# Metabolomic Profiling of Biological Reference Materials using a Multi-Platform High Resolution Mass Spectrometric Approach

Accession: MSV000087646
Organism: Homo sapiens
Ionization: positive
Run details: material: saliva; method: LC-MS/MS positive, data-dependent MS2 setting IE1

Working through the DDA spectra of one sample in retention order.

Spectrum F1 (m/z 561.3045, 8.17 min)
407.2289 100 C20H31N4O5+
70.0652 76 C4H8N+
155.0814 51 C7H11N2O2+
310.1766 50 C15H24N3O4+
213.1233 37 C10H17N2O3+
349.1872 34 C17H25N4O4+
252.1343 31 C12H18N3O3+
127.0866 27 C6H11N2O+
195.1129 20 C10H15N2O2+
126.0547 17 C6H8NO2+
284.1604 13 C13H22N3O4+
367.1968 12 C17H27N4O5+
187.1083 12 C8H15N2O3+
270.1440 10 C12H20N3O4+
226.1187 8 C10H16N3O3+
285.1635 8 C22H21+
446.2399 8 C22H32N5O5+
98.0603 6 C5H8NO+
167.1180 6 C9H15N2O+
464.2489 6 C22H34N5O6+
101.0712 5 C4H9N2O+
115.0866 5 C5H11N2O+
71.0684 4
297.1541 4
235.8828 3
92.0789 3
53.9035 3
Call: C27H41N6O7+; most likely C27H40N6O7 as [M+H]+. No structure assigned. Likely class: Polypeptides.
Candidates for C27H40N6O7 [M+H]+, with the chance of each: NCC(=O)N1CCCC1C(=O)N1CCCC1C(=O)N1CCCC1C(=O)N1CCCC1C(=O)N1CCCC1C(=O)O (0.47); O=C(NCC(=O)N1CCCC1C(=O)N1CCCC1C(=O)N1CCCC1C(=O)N1CCCC1C(=O)O)C1CCCN1 (in silico) (0.03); none of these (0.50)

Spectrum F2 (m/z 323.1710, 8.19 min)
306.1450 100 C15H20N3O4+
166.0863 60 C9H12NO2+
289.1188 53
120.0808 44 C8H10N+
113.0708 37 C5H9N2O+
243.1135 31 C14H15N2O2+
115.0866 24 C5H11N2O+
260.1402 21 C14H18N3O2+
70.0652 21 C4H8N+
114.0911 12 C6H12NO+
323.1689 10 C15H23N4O4+ precursor
141.0653 8 C6H9N2O2+
92.0787 7
120.9915 7
202.1619 7
72.0813 7 C4H10N+
124.8837 7
86.0964 7 C5H12N+
Call: C15H23N4O4+; most likely C15H22N4O4 as [M+H]+. No structure assigned.
Candidates for C15H22N4O4 [M+H]+, with the chance of each: NC(=O)NCCCC(N)C(=O)NC(Cc1ccccc1)C(=O)O (in silico) (0.21); none of these (0.79)

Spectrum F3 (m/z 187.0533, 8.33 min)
187.0535 100 C7H11N2O2S+ precursor
88.0215 46 C3H6NS+
141.0481 29 C6H9N2S+
83.0854 10 C6H11+
163.9399 6
128.9507 5
181.9502 5
105.0480 5 C3H9N2S+
146.9611 4
105.9344 3
123.9449 3
142.0675 3
55.9347 3
118.9426 3
55.0544 3 C4H7+
139.8291 2
Call: C7H11N2O2S+; most likely C7H10N2O2S as [M+H]+. No structure assigned.
